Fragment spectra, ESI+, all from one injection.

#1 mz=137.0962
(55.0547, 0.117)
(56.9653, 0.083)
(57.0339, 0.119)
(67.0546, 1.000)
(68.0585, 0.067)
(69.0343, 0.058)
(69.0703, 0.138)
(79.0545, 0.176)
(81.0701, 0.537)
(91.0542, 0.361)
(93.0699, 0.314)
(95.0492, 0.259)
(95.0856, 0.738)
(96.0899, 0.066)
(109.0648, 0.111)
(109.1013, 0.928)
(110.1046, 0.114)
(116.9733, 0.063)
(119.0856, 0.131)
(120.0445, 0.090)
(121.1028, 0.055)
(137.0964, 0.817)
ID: Ion formula C9H13O+; adduct and structure open. RT 182 s.
Fragment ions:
m/z 55.0547 C4H7+ (C5H6O lost)
m/z 57.0339 C3H5O+ (C6H8 lost)
m/z 67.0546 C5H7+ (C4H6O lost)
m/z 69.0343 C4H5O+ (C5H8 lost)
m/z 69.0703 C5H9+ (C4H4O lost)
m/z 79.0545 C6H7+ (C3H6O lost)
m/z 81.0701 C6H9+ (C3H4O lost)
m/z 91.0542 C7H7+ (C2H6O lost)
m/z 93.0699 C7H9+ (C2H4O lost)
m/z 95.0492 C6H7O+ (C3H6 lost)
m/z 95.0856 C7H11+ (C2H2O lost)
m/z 109.0648 C7H9O+ (C2H4 lost)
m/z 109.1013 C8H13+ (CO lost)
m/z 119.0856 C9H11+ (H2O lost)
m/z 137.0964 C9H13O+ (precursor)

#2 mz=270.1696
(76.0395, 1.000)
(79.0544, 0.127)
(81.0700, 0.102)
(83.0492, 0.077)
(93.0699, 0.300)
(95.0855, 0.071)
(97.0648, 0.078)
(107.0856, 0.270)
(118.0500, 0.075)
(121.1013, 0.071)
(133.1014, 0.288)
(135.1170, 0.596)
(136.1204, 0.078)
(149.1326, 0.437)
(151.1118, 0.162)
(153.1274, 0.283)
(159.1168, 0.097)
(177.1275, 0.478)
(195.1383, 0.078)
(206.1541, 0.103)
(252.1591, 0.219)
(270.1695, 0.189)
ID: Likely formula C14H23NO4 ([M+H]+, ion C14H24NO4+). Class: Carboxylic acids and derivatives. RT 171 s.
Chance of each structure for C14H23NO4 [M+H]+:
12% CCCCCC1C(=O)CCC1CC(=O)NCC(=O)O (in silico)
88% not listed
Fragment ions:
m/z 76.0395 C2H6NO2+ (C12H18O2 lost)
m/z 79.0544 C6H7+ (C8H17NO4 lost)
m/z 81.0700 C6H9+ (C8H15NO4 lost)
m/z 83.0492 C5H7O+ (C9H17NO3 lost)
m/z 93.0699 C7H9+ (C7H15NO4 lost)
m/z 95.0855 C7H11+ (C7H13NO4 lost)
m/z 97.0648 C6H9O+ (C8H15NO3 lost)
m/z 107.0856 C8H11+ (C6H13NO4 lost)
m/z 118.0500 C4H8NO3+ (C10H16O lost)
m/z 133.1014 C10H13+ (C4H11NO4 lost)
m/z 135.1170 C10H15+ (C4H9NO4 lost)
m/z 149.1326 C11H17+ (C3H7NO4 lost)
m/z 151.1118 C10H15O+ (C4H9NO3 lost)
m/z 153.1274 C10H17O+ (C4H7NO3 lost)
m/z 159.1168 C12H15+ (C2H9NO4 lost)
m/z 177.1275 C12H17O+ (C2H7NO3 lost)
m/z 195.1383 C12H19O2+ (C2H5NO2 lost)
m/z 206.1541 C13H20NO+ (CH2O2 + H2O lost)
m/z 252.1591 C14H22NO3+ (H2O lost)
m/z 270.1695 C14H24NO4+ (precursor)

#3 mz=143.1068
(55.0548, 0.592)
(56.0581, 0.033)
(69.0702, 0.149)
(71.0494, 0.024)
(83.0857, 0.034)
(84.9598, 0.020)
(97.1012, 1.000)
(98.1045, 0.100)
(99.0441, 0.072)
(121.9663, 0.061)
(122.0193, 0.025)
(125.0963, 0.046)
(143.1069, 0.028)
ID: Ion formula C8H15O2+; adduct and structure open. RT 168 s.
Fragment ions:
m/z 55.0548 C4H7+ (C4H8O2 lost)
m/z 69.0702 C5H9+ (C3H6O2 lost)
m/z 97.1012 C7H13+ (CH2O2 lost)
m/z 99.0441 C5H7O2+ (C3H8 lost)
m/z 125.0963 C8H13O+ (H2O lost)
m/z 143.1069 C8H15O2+ (precursor)

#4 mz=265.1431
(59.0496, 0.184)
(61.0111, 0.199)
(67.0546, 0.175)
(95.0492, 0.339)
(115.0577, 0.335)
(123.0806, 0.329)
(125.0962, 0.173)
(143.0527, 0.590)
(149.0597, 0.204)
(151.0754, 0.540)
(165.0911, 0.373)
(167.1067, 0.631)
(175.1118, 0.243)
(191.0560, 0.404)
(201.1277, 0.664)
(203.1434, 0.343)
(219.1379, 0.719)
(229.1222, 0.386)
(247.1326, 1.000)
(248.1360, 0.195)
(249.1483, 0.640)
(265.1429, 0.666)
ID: Ion formula C15H21O4+; adduct and structure open. RT 177 s.
Fragment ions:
m/z 59.0496 C3H7O+
m/z 67.0546 C5H7+ (C10H14O4 lost)
m/z 95.0492 C6H7O+ (C9H14O3 lost)
m/z 123.0806 C8H11O+ (C7H10O3 lost)
m/z 125.0962 C8H13O+ (C7H8O3 lost)
m/z 149.0597 C9H9O2+ (C6H12O2 lost)
m/z 151.0754 C9H11O2+ (C6H10O2 lost)
m/z 165.0911 C10H13O2+ (C5H8O2 lost)
m/z 167.1067 C10H15O2+ (C5H6O2 lost)
m/z 175.1118 C12H15O+ (C3H6O3 lost)
m/z 201.1277 C14H17O+ (CH2O2 + H2O lost)
m/z 203.1434 C14H19O+ (CH2O3 lost)
m/z 219.1379 C14H19O2+ (CH2O2 lost)
m/z 229.1222 C15H17O2+ (2 H2O lost)
m/z 247.1326 C15H19O3+ (H2O lost)
m/z 265.1429 C15H21O4+ (precursor)

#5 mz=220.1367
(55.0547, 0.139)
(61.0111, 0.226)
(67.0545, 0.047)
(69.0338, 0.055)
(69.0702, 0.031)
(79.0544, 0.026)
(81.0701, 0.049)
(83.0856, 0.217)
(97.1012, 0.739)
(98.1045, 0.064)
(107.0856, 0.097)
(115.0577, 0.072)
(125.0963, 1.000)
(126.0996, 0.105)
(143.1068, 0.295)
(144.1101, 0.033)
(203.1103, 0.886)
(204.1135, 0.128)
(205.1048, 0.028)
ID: Ion formula C10H22NO2S+; adduct and structure open. Class: Lactones. RT 169 s.
Fragment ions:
m/z 55.0547 C4H7+ (C6H15NO2S lost)
m/z 61.0111 C2H5S+ (C8H17NO2 lost)
m/z 67.0545 C5H7+ (C5H15NO2S lost)
m/z 69.0338 C4H5O+ (C6H17NOS lost)
m/z 81.0701 C6H9+ (C4H13NO2S lost)
m/z 83.0856 C6H11+ (C4H11NO2S lost)
m/z 97.1012 C7H13+ (C3H9NO2S lost)
m/z 107.0856 C8H11+ (C2H11NO2S lost)
m/z 115.0577 C6H11S+ (C4H11NO2 lost)
m/z 125.0963 C8H13O+ (C2H9NOS lost)
m/z 143.1068 C8H15O2+ (C2H7NS lost)
m/z 203.1103 C10H19O2S+ (NH3 lost)

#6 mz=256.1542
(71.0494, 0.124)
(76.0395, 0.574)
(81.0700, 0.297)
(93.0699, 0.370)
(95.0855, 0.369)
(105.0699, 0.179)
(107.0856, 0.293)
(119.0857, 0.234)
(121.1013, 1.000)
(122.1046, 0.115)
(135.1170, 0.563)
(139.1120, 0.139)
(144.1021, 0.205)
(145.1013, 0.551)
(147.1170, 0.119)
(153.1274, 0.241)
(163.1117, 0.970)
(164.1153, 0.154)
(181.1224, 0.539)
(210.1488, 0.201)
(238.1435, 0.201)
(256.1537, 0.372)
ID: Ion formula C13H22NO4+; adduct and structure open. Class: Carboxylic acids and derivatives. RT 166 s.
Fragment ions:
m/z 71.0494 C4H7O+ (C9H15NO3 lost)
m/z 76.0395 C2H6NO2+ (C11H16O2 lost)
m/z 81.0700 C6H9+ (C7H13NO4 lost)
m/z 93.0699 C7H9+ (C6H13NO4 lost)
m/z 95.0855 C7H11+ (C6H11NO4 lost)
m/z 105.0699 C8H9+ (C5H13NO4 lost)
m/z 107.0856 C8H11+ (C5H11NO4 lost)
m/z 119.0857 C9H11+ (C4H11NO4 lost)
m/z 135.1170 C10H15+ (C3H7NO4 lost)
m/z 139.1120 C9H15O+ (C4H7NO3 lost)
m/z 144.1021 C7H14NO2+ (C6H8O2 lost)
m/z 145.1013 C11H13+ (C2H9NO4 lost)
m/z 147.1170 C11H15+ (C2H7NO4 lost)
m/z 153.1274 C10H17O+ (C3H5NO3 lost)
m/z 163.1117 C11H15O+ (C2H7NO3 lost)
m/z 181.1224 C11H17O2+ (C2H5NO2 lost)
m/z 210.1488 C12H20NO2+ (CH2O2 lost)
m/z 238.1435 C13H20NO3+ (H2O lost)
m/z 256.1537 C13H22NO4+ (precursor)

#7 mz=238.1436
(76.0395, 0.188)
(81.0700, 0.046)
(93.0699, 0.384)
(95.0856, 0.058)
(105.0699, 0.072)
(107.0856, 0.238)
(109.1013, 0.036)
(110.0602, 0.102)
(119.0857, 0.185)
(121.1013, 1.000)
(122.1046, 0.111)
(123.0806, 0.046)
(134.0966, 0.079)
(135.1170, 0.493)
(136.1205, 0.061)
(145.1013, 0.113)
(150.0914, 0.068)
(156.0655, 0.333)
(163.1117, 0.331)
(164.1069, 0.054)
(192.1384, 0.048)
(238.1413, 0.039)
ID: Ion formula C13H20NO3+; adduct and structure open. Class: Carboxylic acids and derivatives. RT 173 s.
Fragment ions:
m/z 76.0395 C2H6NO2+ (C11H14O lost)
m/z 81.0700 C6H9+ (C7H11NO3 lost)
m/z 93.0699 C7H9+ (C6H11NO3 lost)
m/z 95.0856 C7H11+ (C6H9NO3 lost)
m/z 105.0699 C8H9+ (C5H11NO3 lost)
m/z 107.0856 C8H11+ (C5H9NO3 lost)
m/z 110.0602 C6H8NO+ (C7H12O2 lost)
m/z 119.0857 C9H11+ (C4H9NO3 lost)
m/z 123.0806 C8H11O+ (C5H9NO2 lost)
m/z 134.0966 C9H12N+ (C4H8O3 lost)
m/z 135.1170 C10H15+ (C3H5NO3 lost)
m/z 145.1013 C11H13+ (C2H7NO3 lost)
m/z 150.0914 C9H12NO+ (C4H8O2 lost)
m/z 156.0655 C7H10NO3+ (C6H10 lost)
m/z 163.1117 C11H15O+ (C2H5NO2 lost)
m/z 164.1069 C10H14NO+ (C3H6O2 lost)
m/z 192.1384 C12H18NO+ (CH2O2 lost)
m/z 238.1413 C13H20NO3+ (precursor)

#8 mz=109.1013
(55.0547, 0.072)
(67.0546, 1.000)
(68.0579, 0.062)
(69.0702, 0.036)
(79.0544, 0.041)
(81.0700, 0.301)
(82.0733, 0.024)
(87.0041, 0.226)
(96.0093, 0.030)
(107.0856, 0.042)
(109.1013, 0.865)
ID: Ion formula C8H13+; adduct and structure open. RT 166 s.
Fragment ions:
m/z 55.0547 C4H7+ (C4H6 lost)
m/z 67.0546 C5H7+ (C3H6 lost)
m/z 79.0544 C6H7+ (C2H6 lost)
m/z 81.0700 C6H9+ (C2H4 lost)
m/z 109.1013 C8H13+ (precursor)

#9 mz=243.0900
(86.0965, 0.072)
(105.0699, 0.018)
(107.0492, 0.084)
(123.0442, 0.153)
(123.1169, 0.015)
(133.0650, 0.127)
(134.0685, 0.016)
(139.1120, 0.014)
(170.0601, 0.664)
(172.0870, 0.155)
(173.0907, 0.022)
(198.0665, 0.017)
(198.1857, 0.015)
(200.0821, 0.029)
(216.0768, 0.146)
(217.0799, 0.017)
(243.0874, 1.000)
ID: Unknown. RT 168 s.

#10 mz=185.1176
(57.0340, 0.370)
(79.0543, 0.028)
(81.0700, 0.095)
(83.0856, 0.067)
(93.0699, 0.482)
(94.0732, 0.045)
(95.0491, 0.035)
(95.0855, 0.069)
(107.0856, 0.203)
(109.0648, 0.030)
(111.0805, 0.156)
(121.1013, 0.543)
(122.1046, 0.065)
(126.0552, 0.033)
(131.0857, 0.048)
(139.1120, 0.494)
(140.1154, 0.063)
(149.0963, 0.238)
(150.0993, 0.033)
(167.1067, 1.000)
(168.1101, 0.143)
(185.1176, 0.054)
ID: Ion formula C10H17O3+; adduct and structure open. RT 181 s.
Fragment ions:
m/z 57.0340 C3H5O+ (C7H12O2 lost)
m/z 81.0700 C6H9+ (C4H8O3 lost)
m/z 83.0856 C6H11+ (C4H6O3 lost)
m/z 93.0699 C7H9+ (C3H8O3 lost)
m/z 95.0855 C7H11+ (C3H6O3 lost)
m/z 107.0856 C8H11+ (C2H6O3 lost)
m/z 111.0805 C7H11O+ (C3H6O2 lost)
m/z 131.0857 C10H11+ (3 H2O lost)
m/z 139.1120 C9H15O+ (CH2O2 lost)
m/z 149.0963 C10H13O+ (2 H2O lost)
m/z 167.1067 C10H15O2+ (H2O lost)
m/z 185.1176 C10H17O3+ (precursor)

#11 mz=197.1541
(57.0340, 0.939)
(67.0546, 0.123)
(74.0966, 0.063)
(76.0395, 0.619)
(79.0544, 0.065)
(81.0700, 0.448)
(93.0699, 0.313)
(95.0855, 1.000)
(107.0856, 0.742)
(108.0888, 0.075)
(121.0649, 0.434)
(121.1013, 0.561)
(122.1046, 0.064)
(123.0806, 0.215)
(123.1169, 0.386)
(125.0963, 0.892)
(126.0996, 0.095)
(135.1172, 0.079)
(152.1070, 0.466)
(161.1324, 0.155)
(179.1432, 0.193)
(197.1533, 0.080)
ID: Ion formula C12H21O2+; adduct and structure open. RT 179 s.
Fragment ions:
m/z 57.0340 C3H5O+ (C9H16O lost)
m/z 67.0546 C5H7+ (C7H14O2 lost)
m/z 79.0544 C6H7+ (C6H14O2 lost)
m/z 81.0700 C6H9+ (C6H12O2 lost)
m/z 93.0699 C7H9+ (C5H12O2 lost)
m/z 95.0855 C7H11+ (C5H10O2 lost)
m/z 107.0856 C8H11+ (C4H10O2 lost)
m/z 123.0806 C8H11O+ (C4H10O lost)
m/z 123.1169 C9H15+ (C3H6O2 lost)
m/z 125.0963 C8H13O+ (C4H8O lost)
m/z 135.1172 C10H15+ (C2H6O2 lost)
m/z 161.1324 C12H17+ (2 H2O lost)
m/z 179.1432 C12H19O+ (H2O lost)
m/z 197.1533 C12H21O2+ (precursor)

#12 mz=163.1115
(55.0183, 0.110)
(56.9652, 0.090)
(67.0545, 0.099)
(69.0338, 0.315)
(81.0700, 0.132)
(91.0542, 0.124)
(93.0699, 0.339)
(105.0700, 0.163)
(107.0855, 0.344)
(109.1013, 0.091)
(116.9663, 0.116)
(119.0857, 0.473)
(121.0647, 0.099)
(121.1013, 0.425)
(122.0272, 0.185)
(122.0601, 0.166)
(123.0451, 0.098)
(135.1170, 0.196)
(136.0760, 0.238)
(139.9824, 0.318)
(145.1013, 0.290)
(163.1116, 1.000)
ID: Ion formula C11H15O+; adduct and structure open. Possibly an in-source product of scan 6. RT 165 s.
Fragment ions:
m/z 55.0183 C3H3O+ (C8H12 lost)
m/z 67.0545 C5H7+ (C6H8O lost)
m/z 69.0338 C4H5O+ (C7H10 lost)
m/z 81.0700 C6H9+ (C5H6O lost)
m/z 91.0542 C7H7+ (C4H8O lost)
m/z 93.0699 C7H9+ (C4H6O lost)
m/z 105.0700 C8H9+ (C3H6O lost)
m/z 107.0855 C8H11+ (C3H4O lost)
m/z 109.1013 C8H13+ (C3H2O lost)
m/z 119.0857 C9H11+ (C2H4O lost)
m/z 121.0647 C8H9O+ (C3H6 lost)
m/z 135.1170 C10H15+ (CO lost)
m/z 145.1013 C11H13+ (H2O lost)
m/z 163.1116 C11H15O+ (precursor)

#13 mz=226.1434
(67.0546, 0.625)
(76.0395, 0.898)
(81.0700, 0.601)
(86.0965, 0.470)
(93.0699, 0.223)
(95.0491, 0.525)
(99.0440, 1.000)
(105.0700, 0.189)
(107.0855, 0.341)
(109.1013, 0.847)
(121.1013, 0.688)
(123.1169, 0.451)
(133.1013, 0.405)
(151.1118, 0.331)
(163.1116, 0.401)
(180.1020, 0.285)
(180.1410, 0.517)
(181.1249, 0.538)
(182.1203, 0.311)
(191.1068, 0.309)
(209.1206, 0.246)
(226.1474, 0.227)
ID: Ion formula C12H20NO3+; adduct and structure open. Class: Carboxylic acids and derivatives. RT 165 s.
Chance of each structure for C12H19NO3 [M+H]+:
12% 2-(3,7-dimethylocta-2,6-dienoylamino)acetic acid, CC(C)=CCCC(C)=CC(=O)NCC(=O)O (in silico)
3% (2-amino-2-oxoethyl) 3,7-dimethylocta-2,6-dienoate, CC(C)=CCCC(C)=CC(=O)OCC(N)=O
3% 2-(2-aminoacetyl)-3,7-dimethylocta-2,6-dienoic acid, CC(C)=CCCC(C)=C(C(=O)O)C(=O)CN
82% not listed
Fragment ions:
m/z 67.0546 C5H7+ (C7H13NO3 lost)
m/z 76.0395 C2H6NO2+ (C10H14O lost)
m/z 81.0700 C6H9+ (C6H11NO3 lost)
m/z 86.0965 C5H12N+ (C7H8O3 lost)
m/z 93.0699 C7H9+ (C5H11NO3 lost)
m/z 95.0491 C6H7O+ (C6H13NO2 lost)
m/z 99.0440 C5H7O2+ (C7H13NO lost)
m/z 105.0700 C8H9+ (C4H11NO3 lost)
m/z 107.0855 C8H11+ (C4H9NO3 lost)
m/z 109.1013 C8H13+ (C4H7NO3 lost)
m/z 123.1169 C9H15+ (C3H5NO3 lost)
m/z 133.1013 C10H13+ (C2H7NO3 lost)
m/z 151.1118 C10H15O+ (C2H5NO2 lost)
m/z 163.1116 C11H15O+ (CH5NO2 lost)
m/z 180.1020 C10H14NO2+ (C2H6O lost)
m/z 191.1068 C12H15O2+ (H2O + NH3 lost)

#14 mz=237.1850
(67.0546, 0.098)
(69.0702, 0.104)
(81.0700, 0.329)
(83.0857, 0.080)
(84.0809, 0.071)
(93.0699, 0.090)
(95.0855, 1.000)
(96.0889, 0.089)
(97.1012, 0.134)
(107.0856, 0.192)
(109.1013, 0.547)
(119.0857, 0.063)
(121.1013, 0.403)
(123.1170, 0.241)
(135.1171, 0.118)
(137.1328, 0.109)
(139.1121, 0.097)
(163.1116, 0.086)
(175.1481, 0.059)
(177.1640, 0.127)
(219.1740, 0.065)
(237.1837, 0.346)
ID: Ion formula C15H25O2+; adduct and structure open. RT 179 s.
Fragment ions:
m/z 67.0546 C5H7+ (C10H18O2 lost)
m/z 69.0702 C5H9+ (C10H16O2 lost)
m/z 81.0700 C6H9+ (C9H16O2 lost)
m/z 83.0857 C6H11+ (C9H14O2 lost)
m/z 93.0699 C7H9+ (C8H16O2 lost)
m/z 95.0855 C7H11+ (C8H14O2 lost)
m/z 97.1012 C7H13+ (C8H12O2 lost)
m/z 107.0856 C8H11+ (C7H14O2 lost)
m/z 109.1013 C8H13+ (C7H12O2 lost)
m/z 119.0857 C9H11+ (C6H14O2 lost)
m/z 123.1170 C9H15+ (C6H10O2 lost)
m/z 135.1171 C10H15+ (C5H10O2 lost)
m/z 137.1328 C10H17+ (C5H8O2 lost)
m/z 139.1121 C9H15O+ (C6H10O lost)
m/z 163.1116 C11H15O+ (C4H10O lost)
m/z 175.1481 C13H19+ (C2H6O2 lost)
m/z 177.1640 C13H21+ (C2H4O2 lost)
m/z 219.1740 C15H23O+ (H2O lost)
m/z 237.1837 C15H25O2+ (precursor)

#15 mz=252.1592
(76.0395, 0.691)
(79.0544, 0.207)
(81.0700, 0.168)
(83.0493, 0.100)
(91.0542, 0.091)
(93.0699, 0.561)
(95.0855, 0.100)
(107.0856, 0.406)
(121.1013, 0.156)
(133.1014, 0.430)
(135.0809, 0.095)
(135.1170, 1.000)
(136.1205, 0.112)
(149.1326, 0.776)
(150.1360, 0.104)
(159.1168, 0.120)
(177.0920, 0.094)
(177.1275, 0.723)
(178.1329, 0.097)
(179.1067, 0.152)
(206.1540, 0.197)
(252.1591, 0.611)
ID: Ion formula C14H22NO3+; adduct and structure open. Class: Carboxylic acids and derivatives. RT 171 s.
Fragment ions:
m/z 76.0395 C2H6NO2+ (C12H16O lost)
m/z 79.0544 C6H7+ (C8H15NO3 lost)
m/z 81.0700 C6H9+ (C8H13NO3 lost)
m/z 83.0493 C5H7O+ (C9H15NO2 lost)
m/z 91.0542 C7H7+ (C7H15NO3 lost)
m/z 93.0699 C7H9+ (C7H13NO3 lost)
m/z 95.0855 C7H11+ (C7H11NO3 lost)
m/z 107.0856 C8H11+ (C6H11NO3 lost)
m/z 133.1014 C10H13+ (C4H9NO3 lost)
m/z 135.0809 C9H11O+ (C5H11NO2 lost)
m/z 135.1170 C10H15+ (C4H7NO3 lost)
m/z 149.1326 C11H17+ (C3H5NO3 lost)
m/z 159.1168 C12H15+ (C2H7NO3 lost)
m/z 177.0920 C11H13O2+ (C3H9NO lost)
m/z 177.1275 C12H17O+ (C2H5NO2 lost)
m/z 179.1067 C11H15O2+ (C3H7NO lost)
m/z 206.1540 C13H20NO+ (CH2O2 lost)
m/z 252.1591 C14H22NO3+ (precursor)

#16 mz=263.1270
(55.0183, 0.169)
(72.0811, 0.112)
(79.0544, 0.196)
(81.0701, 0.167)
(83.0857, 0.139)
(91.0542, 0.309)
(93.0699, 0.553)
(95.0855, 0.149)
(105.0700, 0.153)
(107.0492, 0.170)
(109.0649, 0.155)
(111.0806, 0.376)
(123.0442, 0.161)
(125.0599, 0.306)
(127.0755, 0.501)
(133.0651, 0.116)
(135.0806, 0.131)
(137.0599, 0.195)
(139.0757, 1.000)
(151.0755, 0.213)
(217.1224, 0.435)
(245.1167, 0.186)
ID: Ion formula C15H19O4+; adduct and structure open. RT 180 s.
Fragment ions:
m/z 55.0183 C3H3O+
m/z 79.0544 C6H7+ (C9H12O4 lost)
m/z 81.0701 C6H9+ (C9H10O4 lost)
m/z 83.0857 C6H11+ (C9H8O4 lost)
m/z 91.0542 C7H7+ (C8H12O4 lost)
m/z 93.0699 C7H9+ (C8H10O4 lost)
m/z 95.0855 C7H11+ (C8H8O4 lost)
m/z 105.0700 C8H9+ (C7H10O4 lost)
m/z 107.0492 C7H7O+ (C8H12O3 lost)
m/z 109.0649 C7H9O+ (C8H10O3 lost)
m/z 111.0806 C7H11O+ (C8H8O3 lost)
m/z 123.0442 C7H7O2+ (C8H12O2 lost)
m/z 125.0599 C7H9O2+ (C8H10O2 lost)
m/z 127.0755 C7H11O2+ (C8H8O2 lost)
m/z 133.0651 C9H9O+ (C6H10O3 lost)
m/z 135.0806 C9H11O+ (C6H8O3 lost)
m/z 137.0599 C8H9O2+ (C7H10O2 lost)
m/z 139.0757 C8H11O2+ (C7H8O2 lost)
m/z 151.0755 C9H11O2+ (C6H8O2 lost)
m/z 217.1224 C14H17O2+ (CH2O2 lost)
m/z 245.1167 C15H17O3+ (H2O lost)

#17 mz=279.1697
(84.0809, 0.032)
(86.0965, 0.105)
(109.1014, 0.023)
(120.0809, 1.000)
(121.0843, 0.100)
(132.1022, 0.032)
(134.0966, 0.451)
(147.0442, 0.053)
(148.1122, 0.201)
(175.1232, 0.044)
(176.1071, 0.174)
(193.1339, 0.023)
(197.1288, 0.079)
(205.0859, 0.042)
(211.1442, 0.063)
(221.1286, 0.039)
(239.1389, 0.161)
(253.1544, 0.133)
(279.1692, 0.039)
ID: Likely formula C15H22N2O3 ([M+H]+, ion C15H23N2O3+). Class: Carboxylic acids and derivatives. RT 173 s.
Fragment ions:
m/z 86.0965 C5H12N+ (C10H11NO3 lost)
m/z 120.0809 C8H10N+ (C7H13NO3 lost)
m/z 134.0966 C9H12N+ (C6H11NO3 lost)
m/z 147.0442 C9H7O2+ (C6H16N2O lost)
m/z 148.1122 C10H14N+ (C5H9NO3 lost)
m/z 175.1232 C11H15N2+ (C4H8O3 lost)
m/z 176.1071 C11H14NO+ (C4H9NO2 lost)
m/z 197.1288 C10H17N2O2+ (C5H6O lost)
m/z 205.0859 C12H13O3+ (C3H10N2 lost)
m/z 211.1442 C11H19N2O2+ (C4H4O lost)
m/z 239.1389 C12H19N2O3+ (C3H4 lost)
m/z 253.1544 C13H21N2O3+ (C2H2 lost)
m/z 279.1692 C15H23N2O3+ (precursor)

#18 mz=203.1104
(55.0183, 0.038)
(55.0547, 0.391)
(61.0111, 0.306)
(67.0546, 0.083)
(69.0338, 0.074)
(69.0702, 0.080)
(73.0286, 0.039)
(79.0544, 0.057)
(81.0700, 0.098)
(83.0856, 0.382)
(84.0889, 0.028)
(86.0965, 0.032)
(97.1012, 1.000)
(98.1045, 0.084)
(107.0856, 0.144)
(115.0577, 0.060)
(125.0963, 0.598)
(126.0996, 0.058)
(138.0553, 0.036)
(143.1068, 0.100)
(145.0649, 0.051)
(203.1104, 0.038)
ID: Ion formula C10H19O2S+; adduct and structure open. RT 169 s.
Fragment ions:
m/z 55.0547 C4H7+ (C6H12O2S lost)
m/z 61.0111 C2H5S+ (C8H14O2 lost)
m/z 67.0546 C5H7+ (C5H12O2S lost)
m/z 69.0338 C4H5O+ (C6H14OS lost)
m/z 69.0702 C5H9+ (C5H10O2S lost)
m/z 79.0544 C6H7+ (C4H12O2S lost)
m/z 81.0700 C6H9+ (C4H10O2S lost)
m/z 83.0856 C6H11+ (C4H8O2S lost)
m/z 97.1012 C7H13+ (C3H6O2S lost)
m/z 107.0856 C8H11+ (C2H8O2S lost)
m/z 115.0577 C6H11S+ (C4H8O2 lost)
m/z 125.0963 C8H13O+ (C2H6OS lost)
m/z 143.1068 C8H15O2+ (C2H4S lost)
m/z 203.1104 C10H19O2S+ (precursor)

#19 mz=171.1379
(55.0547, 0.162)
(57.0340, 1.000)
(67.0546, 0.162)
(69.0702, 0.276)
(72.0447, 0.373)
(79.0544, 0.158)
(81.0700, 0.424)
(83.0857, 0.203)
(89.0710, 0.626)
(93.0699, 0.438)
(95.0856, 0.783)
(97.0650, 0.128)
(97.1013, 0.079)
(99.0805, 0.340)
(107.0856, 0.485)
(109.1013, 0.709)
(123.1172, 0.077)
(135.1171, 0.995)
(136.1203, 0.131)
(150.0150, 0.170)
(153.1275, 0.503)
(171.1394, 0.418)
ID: Ion formula C10H19O2+; adduct and structure open. RT 181 s.
Fragment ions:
m/z 55.0547 C4H7+ (C6H12O2 lost)
m/z 57.0340 C3H5O+ (C7H14O lost)
m/z 67.0546 C5H7+ (C5H12O2 lost)
m/z 69.0702 C5H9+ (C5H10O2 lost)
m/z 79.0544 C6H7+ (C4H12O2 lost)
m/z 81.0700 C6H9+ (C4H10O2 lost)
m/z 83.0857 C6H11+ (C4H8O2 lost)
m/z 93.0699 C7H9+ (C3H10O2 lost)
m/z 95.0856 C7H11+ (C3H8O2 lost)
m/z 97.0650 C6H9O+ (C4H10O lost)
m/z 97.1013 C7H13+ (C3H6O2 lost)
m/z 99.0805 C6H11O+ (C4H8O lost)
m/z 107.0856 C8H11+ (C2H8O2 lost)
m/z 109.1013 C8H13+ (C2H6O2 lost)
m/z 123.1172 C9H15+ (CH4O2 lost)
m/z 135.1171 C10H15+ (2 H2O lost)
m/z 153.1275 C10H17O+ (H2O lost)
m/z 171.1394 C10H19O2+ (precursor)

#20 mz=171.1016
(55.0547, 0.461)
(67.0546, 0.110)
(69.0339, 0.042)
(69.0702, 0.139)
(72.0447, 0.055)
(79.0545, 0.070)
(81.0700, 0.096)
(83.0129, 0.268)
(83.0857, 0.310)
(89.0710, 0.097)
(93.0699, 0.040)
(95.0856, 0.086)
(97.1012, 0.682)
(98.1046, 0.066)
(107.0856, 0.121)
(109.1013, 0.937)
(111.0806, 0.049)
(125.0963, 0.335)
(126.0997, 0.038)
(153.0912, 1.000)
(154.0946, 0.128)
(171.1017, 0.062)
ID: Ion formula C9H15O3+; adduct and structure open. RT 168 s.
Fragment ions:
m/z 55.0547 C4H7+ (C5H8O3 lost)
m/z 67.0546 C5H7+ (C4H8O3 lost)
m/z 69.0339 C4H5O+ (C5H10O2 lost)
m/z 69.0702 C5H9+ (C4H6O3 lost)
m/z 79.0545 C6H7+ (C3H8O3 lost)
m/z 81.0700 C6H9+ (C3H6O3 lost)
m/z 83.0129 C4H3O2+ (C5H12O lost)
m/z 83.0857 C6H11+ (C3H4O3 lost)
m/z 93.0699 C7H9+ (C2H6O3 lost)
m/z 95.0856 C7H11+ (C2H4O3 lost)
m/z 97.1012 C7H13+ (C2H2O3 lost)
m/z 107.0856 C8H11+ (CH2O2 + H2O lost)
m/z 109.1013 C8H13+ (CH2O3 lost)
m/z 111.0806 C7H11O+ (C2H4O2 lost)
m/z 125.0963 C8H13O+ (CH2O2 lost)
m/z 153.0912 C9H13O2+ (H2O lost)
m/z 171.1017 C9H15O3+ (precursor)

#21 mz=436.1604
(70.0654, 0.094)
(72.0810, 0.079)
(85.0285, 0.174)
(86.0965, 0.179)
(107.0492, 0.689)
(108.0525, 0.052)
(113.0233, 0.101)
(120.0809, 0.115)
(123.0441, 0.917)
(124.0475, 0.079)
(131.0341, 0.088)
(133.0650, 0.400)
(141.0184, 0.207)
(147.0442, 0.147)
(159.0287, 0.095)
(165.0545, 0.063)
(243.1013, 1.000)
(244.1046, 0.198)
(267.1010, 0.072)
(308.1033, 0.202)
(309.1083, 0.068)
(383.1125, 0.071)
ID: Likely formula C21H22O9 ([M+NH4]+, ion C21H26NO9+). Class: Isoflavonoids. RT 172 s.
Chance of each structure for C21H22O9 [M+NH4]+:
27% Equol 7-O-glucuronide, O=C(O)C1OC(Oc2ccc3c(c2)OCC(c2ccc(O)cc2)C3)C(O)C(O)C1O
9% Equol 4'-O-glucuronide, O=C(O)C1OC(Oc2ccc(C3COc4cc(O)ccc4C3)cc2)C(O)C(O)C1O
64% not listed
Fragment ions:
m/z 85.0285 C4H5O2+
m/z 107.0492 C7H7O+
m/z 113.0233 C5H5O3+
m/z 123.0441 C7H7O2+
m/z 131.0341 C5H7O4+
m/z 133.0650 C9H9O+
m/z 141.0184 C6H5O4+
m/z 147.0442 C9H7O2+
m/z 159.0287 C6H7O5+
m/z 165.0545 C9H9O3+
m/z 243.1013 C15H15O3+ (C6H11NO6 lost)
m/z 267.1010 C17H15O3+ (C4H11NO6 lost)
m/z 383.1125 C21H19O7+ (2 H2O + NH3 lost)

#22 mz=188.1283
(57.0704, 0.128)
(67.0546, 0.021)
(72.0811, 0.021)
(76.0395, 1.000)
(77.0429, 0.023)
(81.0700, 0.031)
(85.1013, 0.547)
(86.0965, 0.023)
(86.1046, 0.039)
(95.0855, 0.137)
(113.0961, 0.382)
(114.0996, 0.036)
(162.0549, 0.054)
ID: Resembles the [M+H]+ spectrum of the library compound (CCCCCCC(=O)NC(C)C(=O)O, m/z 202.1438); the precursor differs by -CH2. (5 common, 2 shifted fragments) So [M+H]+ of C9H17NO3. Suggests one CH2 fewer (demethylated form or lower homolog). RT 177 s.
Fragment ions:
m/z 76.0395 C2H6NO2+ (C7H12O lost)
m/z 81.0700 C6H9+ (C3H9NO3 lost)
m/z 85.1013 C6H13+ (C3H5NO3 lost)
m/z 95.0855 C7H11+ (C2H7NO3 lost)
m/z 113.0961 C7H13O+ (C2H5NO2 lost)

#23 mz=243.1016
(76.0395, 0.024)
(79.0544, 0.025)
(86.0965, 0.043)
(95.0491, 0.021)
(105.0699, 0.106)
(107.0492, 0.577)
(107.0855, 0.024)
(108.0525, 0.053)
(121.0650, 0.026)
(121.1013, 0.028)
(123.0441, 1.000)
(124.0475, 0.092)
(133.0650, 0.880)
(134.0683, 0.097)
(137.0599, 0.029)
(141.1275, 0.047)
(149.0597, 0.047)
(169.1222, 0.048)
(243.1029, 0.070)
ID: C15H14O3, seen as [M+H]+. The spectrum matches Equol, Oc1ccc(C2COc3cc(O)ccc3C2)cc1 (MSI level 2). (Isoflavonoids) Co-elutes with scan 21, which gives this ion as a fragment: possibly formed in the source. RT 172 s.
Fragment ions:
m/z 79.0544 C6H7+ (C9H8O3 lost)
m/z 95.0491 C6H7O+ (piece *c1ccc(O)cc1)
m/z 105.0699 C8H9+ (C7H6O3 lost)
m/z 107.0492 C7H7O+ hydroxybenzyl
m/z 121.0650 C8H9O+ (C7H6O2 lost)
m/z 123.0441 C7H7O2+ (C8H8O lost)
m/z 133.0650 C9H9O+ (C6H6O2 lost)
m/z 137.0599 C8H9O2+ (C7H6O lost)
m/z 149.0597 C9H9O2+ (piece *C1COc2cc(O)ccc2C1)
m/z 243.1029 C15H15O3+ (precursor)

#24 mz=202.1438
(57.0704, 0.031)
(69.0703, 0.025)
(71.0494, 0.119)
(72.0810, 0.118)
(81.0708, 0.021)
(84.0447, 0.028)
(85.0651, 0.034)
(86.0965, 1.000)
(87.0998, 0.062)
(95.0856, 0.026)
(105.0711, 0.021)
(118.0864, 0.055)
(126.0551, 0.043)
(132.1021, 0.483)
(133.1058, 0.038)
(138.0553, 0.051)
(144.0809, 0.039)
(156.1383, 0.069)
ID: Likely formula C10H19NO3 ([M+H]+, ion C10H20NO3+). Class: Carboxylic acids and derivatives. RT 175 s.
Fragment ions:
m/z 71.0494 C4H7O+ (C6H13NO2 lost)
m/z 72.0810 C4H10N+ (C6H10O3 lost)
m/z 86.0965 C5H12N+ (C5H8O3 lost)
m/z 118.0864 C5H12NO2+ (C5H8O lost)
m/z 132.1021 C6H14NO2+ (C4H6O lost)
m/z 156.1383 C9H18NO+ (CH2O2 lost)

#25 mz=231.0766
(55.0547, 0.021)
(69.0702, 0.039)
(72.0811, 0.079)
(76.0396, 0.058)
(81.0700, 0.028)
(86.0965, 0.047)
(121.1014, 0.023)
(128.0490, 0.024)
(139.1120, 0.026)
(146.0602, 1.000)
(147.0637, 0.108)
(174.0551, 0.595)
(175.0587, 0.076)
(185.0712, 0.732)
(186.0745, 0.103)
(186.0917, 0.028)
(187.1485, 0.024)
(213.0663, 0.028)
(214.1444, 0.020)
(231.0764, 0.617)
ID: Likely formula C12H10N2O3 ([M+H]+, ion C12H11N2O3+). Class: Carboxylic acids and derivatives. RT 183 s.
Chance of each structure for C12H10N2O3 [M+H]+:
45% 2-(quinoline-2-carbonylamino)acetic acid, O=C(O)CNC(=O)c1ccc2ccccc2n1
8% 2-(isoquinoline-1-carbonylamino)acetic acid, O=C(O)CNC(=O)c1nccc2ccccc12 (in silico)
47% not listed
Fragment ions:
m/z 76.0396 C2H6NO2+ (C10H5NO lost)
m/z 146.0602 C9H8NO+ (C3H3NO2 lost)
m/z 174.0551 C10H8NO2+ (C2H3NO lost)
m/z 185.0712 C11H9N2O+ (CH2O2 lost)
m/z 231.0764 C12H11N2O3+ (precursor)

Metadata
Species: Mus musculus
Instrument: Q Exactive
Run details: treatment: intermittent hypoxia and hypercapnia; method: RPLC positive mode Q Exactive; medium: high-fat diet; health: obstructive sleep apnea model; material: feces; time: age 10 weeks; genotype: Ldlr knockout
Project: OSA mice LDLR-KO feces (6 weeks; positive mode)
